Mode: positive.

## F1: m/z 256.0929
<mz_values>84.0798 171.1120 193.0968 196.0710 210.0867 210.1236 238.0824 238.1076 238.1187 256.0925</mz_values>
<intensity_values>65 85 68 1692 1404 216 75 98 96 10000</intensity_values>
<assignment>"" "" "" "C8H10N3O3+ (C2H4O2 lost)" "C9H12N3O3+ (CH2O2 lost)" "" "" "" "" "C10H14N3O5+ precursor"</assignment>
Call: Likely formula C10H13N3O5 ([M+H]+, ion C10H14N3O5+). Observed at 0.9 min.

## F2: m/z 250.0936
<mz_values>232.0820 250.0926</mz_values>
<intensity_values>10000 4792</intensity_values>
<assignment>"C10H10N5O2+ (H2O lost)" "C10H12N5O3+ precursor"</assignment>
Call: Best ion formula, uncertain: C10H12N5O3+. Observed at 0.9 min.
Possible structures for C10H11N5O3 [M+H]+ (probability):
- 5-oxo-5-(7H-purin-6-ylamino)pentanoic acid, O=C(O)CCCC(=O)Nc1ncnc2nc[nH]c12, p=0.16
- O=C(O)C1CCC(Nc2ncnc3nc[nH]c23)O1 (in silico), p=0.06
- something else, p=0.78

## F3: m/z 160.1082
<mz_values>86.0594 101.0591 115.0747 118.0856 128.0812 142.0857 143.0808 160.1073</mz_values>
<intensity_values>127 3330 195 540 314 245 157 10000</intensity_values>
<assignment>"" "C5H9O2+ (CH5N3 lost)" "" "C5H12NO2+ (CH2N2 lost)" "C5H10N3O+ (CH4O lost)" "" "C6H11N2O2+ (NH3 lost)" "C6H14N3O2+ precursor"</assignment>
Call: Likely formula C6H13N3O2 ([M+H]+, ion C6H14N3O2+). Observed at 0.9 min.
Possible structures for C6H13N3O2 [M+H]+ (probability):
- Guanidinobutyric acid methyl ester, COC(=O)CCCNC(=N)N, p=0.37
- delta-guanidinovaleric acid, N=C(N)NCCCCC(=O)O, p=0.07
- something else, p=0.56

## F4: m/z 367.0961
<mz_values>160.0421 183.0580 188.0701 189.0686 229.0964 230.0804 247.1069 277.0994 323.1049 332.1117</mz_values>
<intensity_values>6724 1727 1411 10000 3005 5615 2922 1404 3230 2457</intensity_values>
<assignment>"C6H10NO2S+" "C8H11N2OS+ (C8H8O5 lost)" "C11H10NO2+ (C5H9NO4S lost)" "" "C13H13N2O2+ (C3H6O4S lost)" "C13H12NO3+ (C3H7NO3S lost)" "C13H15N2O3+ (C3H4O3S lost)" "C14H17N2O2S+ (C2H2O4 lost)" "C15H19N2O4S+ (CO2 lost)" ""</assignment>
Call: Likely formula C16H18N2O6S ([M+H]+, ion C16H19N2O6S+). Observed at 1.1 min.

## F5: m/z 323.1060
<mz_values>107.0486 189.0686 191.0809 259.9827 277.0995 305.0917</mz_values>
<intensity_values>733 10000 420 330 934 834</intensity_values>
<assignment>"C7H7O+" "C7H13N2O2S+ (C8H6O2 lost)" "C10H11N2O2+ (C5H8O2S lost)" "" "C14H17N2O2S+ (CH2O2 lost)" ""</assignment>
Call: Best ion formula, uncertain: C15H19N2O4S+. Observed at 1.3 min.

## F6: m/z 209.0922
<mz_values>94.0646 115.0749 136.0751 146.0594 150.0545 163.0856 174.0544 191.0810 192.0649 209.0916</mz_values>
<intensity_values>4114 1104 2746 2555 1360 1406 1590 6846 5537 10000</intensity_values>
<assignment>"C6H8N+ from *c1ccccc1N" "C6H11O2+ (C4H2N2O lost)" "C8H10NO+ from *CC(=O)c1ccccc1N" "C9H8NO+ (CH5NO2 lost)" "C8H8NO2+ (C2H5NO lost)" "C9H11N2O+ (CH2O2 lost)" "C10H8NO2+ (H2O + NH3 lost)" "C10H11N2O2+ (H2O lost)" "C10H10NO3+ (NH3 lost)" "C10H13N2O3+ precursor"</assignment>
Call: Kynurenine, Nc1ccccc1C(=O)CC(N)C(=O)O; C10H12N2O3, [M+H]+. No standard was run. Observed at 1.4 min.
Possible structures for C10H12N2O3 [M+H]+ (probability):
- Kynurenine, Nc1ccccc1C(=O)CC(N)C(=O)O, p=0.98
- something else, p=0.02

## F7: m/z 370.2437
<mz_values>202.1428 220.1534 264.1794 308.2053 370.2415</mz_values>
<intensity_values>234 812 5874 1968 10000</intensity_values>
<assignment>"" "C10H22NO4+ (C6H14O4 lost)" "C12H26NO5+ (C4H10O3 lost)" "C14H30NO6+ (C2H6O2 lost)" "C16H36NO8+ precursor"</assignment>
Call: Ion formula C16H36NO8+; adduct and structure open. Likely class: Benzene and substituted derivatives. Observed at 1.6 min.

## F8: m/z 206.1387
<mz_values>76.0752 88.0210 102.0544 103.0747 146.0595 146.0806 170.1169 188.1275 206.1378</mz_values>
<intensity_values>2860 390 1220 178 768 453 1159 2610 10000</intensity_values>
<assignment>"C3H10NO+ (C6H10O3 lost)" "" "C4H8NO2+ (C5H12O2 lost)" "C5H11O2+ (C4H9NO2 lost)" "" "" "C9H16NO2+ (2 H2O lost)" "C9H18NO3+ (H2O lost)" "C9H20NO4+ precursor"</assignment>
Call: C9H19NO4, [M+H]+: Dexpanthenol or an isomer (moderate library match). CC(C)(CO)C(O)C(=O)NCCCO. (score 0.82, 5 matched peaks). Observed at 1.6 min.

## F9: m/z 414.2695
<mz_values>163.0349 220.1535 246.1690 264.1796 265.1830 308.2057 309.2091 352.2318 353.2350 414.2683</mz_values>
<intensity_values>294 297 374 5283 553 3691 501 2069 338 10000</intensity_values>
<assignment>"" "C10H22NO4+ (C8H18O5 lost)" "" "C12H26NO5+ (C6H14O4 lost)" "" "C14H30NO6+ (C4H10O3 lost)" "" "C16H34NO7+ (C2H6O2 lost)" "" "C18H40NO9+ precursor"</assignment>
Call: Likely formula C18H39NO9 ([M+H]+, ion C18H40NO9+). Observed at 2.1 min.

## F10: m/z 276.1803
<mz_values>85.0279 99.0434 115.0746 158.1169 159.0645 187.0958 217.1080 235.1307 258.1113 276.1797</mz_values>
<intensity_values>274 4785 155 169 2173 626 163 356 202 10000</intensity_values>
<assignment>"C4H5O2+ (C9H21NO3 lost)" "C5H7O2+ (C8H19NO3 lost)" "" "" "C7H11O4+ (C6H15NO lost)" "C9H15O4+ (C4H11NO lost)" "" "" "" "C13H26NO5+ precursor"</assignment>
Call: Ion formula C13H26NO5+; adduct and structure open. Observed at 2.1 min.

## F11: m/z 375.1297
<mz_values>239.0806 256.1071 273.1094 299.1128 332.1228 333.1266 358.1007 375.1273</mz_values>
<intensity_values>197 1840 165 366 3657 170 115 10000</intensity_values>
<assignment>"C14H11N2O2+ (C3H8N2O4 lost)" "C14H14N3O2+ (C3H5NO4 lost)" "" "C15H15N4O3+ (C2H4O3 lost)" "C16H18N3O5+ (HNCO lost)" "" "" "C17H19N4O6+ precursor"</assignment>
Call: Likely formula C17H18N4O6 ([M+H]+, ion C17H19N4O6+). Observed at 2.1 min.

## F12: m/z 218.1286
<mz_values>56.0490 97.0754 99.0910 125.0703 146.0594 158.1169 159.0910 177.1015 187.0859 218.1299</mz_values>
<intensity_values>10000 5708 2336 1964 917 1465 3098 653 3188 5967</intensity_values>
<assignment>"C3H6N+ (C9H10N2O lost)" "C5H9N2+ (C7H7NO lost)" "C5H11N2+ (C7H5NO lost)" "C6H9N2O+ (C6H7N lost)" "C9H8NO+ (C3H8N2 lost)" "" "C10H11N2+ (C2H5NO lost)" "C10H13N2O+ (C2H3N lost)" "C11H11N2O+ (CH5N lost)" "C12H16N3O+ precursor"</assignment>
Call: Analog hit: Isopyrin | Cc1c(NC(C)C)c(=O)n(-c2ccccc2)n1C | [M+H]+ | delta -28.0313 | -C2H4. That gives C12H15N3O ([M+H]+). The formula is firmer than the structure. Observed at 2.2 min.

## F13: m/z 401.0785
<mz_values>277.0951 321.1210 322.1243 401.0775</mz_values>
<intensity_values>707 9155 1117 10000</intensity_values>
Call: Unknown. Observed at 2.2 min.

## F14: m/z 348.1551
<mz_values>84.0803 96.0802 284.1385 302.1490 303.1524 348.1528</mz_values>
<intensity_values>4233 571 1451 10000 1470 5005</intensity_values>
<assignment>"C5H10N+" "C6H10N+" "C16H18N3O2+ (CH2O2 + H2O lost)" "C16H20N3O3+ (CH2O2 lost)" "" "C17H22N3O5+ precursor"</assignment>
Call: Likely formula C17H21N3O5 ([M+H]+, ion C17H22N3O5+). Observed at 2.4 min.

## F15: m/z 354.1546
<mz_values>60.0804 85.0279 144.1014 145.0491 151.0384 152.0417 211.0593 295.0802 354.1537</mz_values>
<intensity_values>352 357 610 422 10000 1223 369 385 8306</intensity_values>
<assignment>"" "" "C7H14NO2+" "C6H9O4+" "C8H7O3+" "" "" "" "C17H24NO7+ precursor"</assignment>
Call: Ion formula C17H24NO7+; adduct and structure open. Observed at 2.8 min.

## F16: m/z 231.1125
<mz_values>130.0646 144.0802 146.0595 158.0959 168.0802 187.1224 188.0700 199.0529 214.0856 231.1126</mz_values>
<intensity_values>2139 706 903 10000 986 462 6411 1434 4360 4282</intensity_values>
<assignment>"C9H8N+ indolylmethyl (quinolinium)" "C10H10N+ (C3H5NO2 lost)" "C9H8NO+ (C4H7NO lost)" "C11H12N+ (C2H3NO2 lost)" "C12H10N+ (CH5NO2 lost)" "C12H15N2+ (CO2 lost)" "C11H10NO2+ (C2H5N lost)" "" "C13H12NO2+ (NH3 lost)" "C13H15N2O2+ precursor"</assignment>
Call: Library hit: Tetrahydroharman-3-carboxylic acid; C13H14N2O2; [M+H]+; CC1NC(C(=O)O)Cc2c1[nH]c1ccccc21. Regioisomers cannot be ruled out by MS2. Observed at 3.1 min.

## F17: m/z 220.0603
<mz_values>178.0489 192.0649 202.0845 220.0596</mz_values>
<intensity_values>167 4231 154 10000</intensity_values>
<assignment>"" "C10H10NO3+ (CO lost)" "" "C11H10NO4+ precursor"</assignment>
Call: Likely formula C11H9NO4 ([M+H]+, ion C11H10NO4+). Observed at 3.2 min.
Possible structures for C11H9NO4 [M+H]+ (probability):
- 4-hydroxy-8-methoxyquinoline-2-carboxylic acid, COc1cccc2c(O)cc(C(=O)O)nc12, p=0.42
- COc1cc(C(=O)O)nc2c(O)cccc12, p=0.04
- 7-Methoxy-4-oxo-1,4-dihydroquinoline-2-carboxylic acid, COc1ccc2c(=O)cc(C(=O)O)[nH]c2c1, p=0.04
- 6-Methoxykynurenic acid, COc1ccc2[nH]c(C(=O)O)cc(=O)c2c1, p=0.03
- something else, p=0.47

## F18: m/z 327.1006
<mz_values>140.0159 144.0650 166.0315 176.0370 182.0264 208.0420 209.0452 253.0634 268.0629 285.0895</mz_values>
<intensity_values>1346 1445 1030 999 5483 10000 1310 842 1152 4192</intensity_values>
<assignment>"C6H6NOS+ (C8H13NO4 lost)" "C6H10NO3+ (C8H9NO2S lost)" "C8H8NOS+ (C6H11NO4 lost)" "C6H10NO3S+ (C8H9NO2 lost)" "C8H8NO2S+ (C6H11NO3 lost)" "C10H10NO2S+ (C4H9NO3 lost)" "" "C11H13N2O3S+ (C3H6O2 lost)" "C12H14NO4S+ (C2H5NO lost)" "C12H17N2O4S+ (C2H2O lost)"</assignment>
Call: Likely formula C14H18N2O5S ([M+H]+, ion C14H19N2O5S+). Likely class: Carboxylic acids and derivatives. Observed at 3.3 min.
Possible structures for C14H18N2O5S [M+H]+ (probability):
- COC(=O)C(CSc1cc(NC(C)=O)ccc1O)NC(C)=O (in silico), p=0.22
- something else, p=0.78

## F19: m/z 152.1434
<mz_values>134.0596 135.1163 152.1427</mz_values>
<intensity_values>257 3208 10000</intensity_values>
<assignment>"" "C10H15+ (NH3 lost)" "C10H18N+ precursor"</assignment>
Call: Ion formula C10H18N+; adduct and structure open. Observed at 3.6 min.

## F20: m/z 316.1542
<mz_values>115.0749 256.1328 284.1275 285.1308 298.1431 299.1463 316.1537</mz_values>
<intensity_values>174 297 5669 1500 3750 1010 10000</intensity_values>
<assignment>"" "C16H18NO2+ (C2H4O2 lost)" "C17H18NO3+ (CH4O lost)" "" "C18H20NO3+ (H2O lost)" "" "C18H22NO4+ precursor"</assignment>
Call: Likely formula C18H21NO4 ([M+H]+, ion C18H22NO4+). Observed at 3.9 min.

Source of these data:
Source given for the study: environmental samples
Acquired on: LTQ Orbitrap Elite
Sample: material: seawater or river water; latitude and longitude as deposited: 32.55 N, 117.08 W; method: LC-MS/MS positive mode, LTQ Orbitrap Elite; setting: river water (Tijuana River); extract: PPL solid-phase extraction; site: Tijuana River
Dataset: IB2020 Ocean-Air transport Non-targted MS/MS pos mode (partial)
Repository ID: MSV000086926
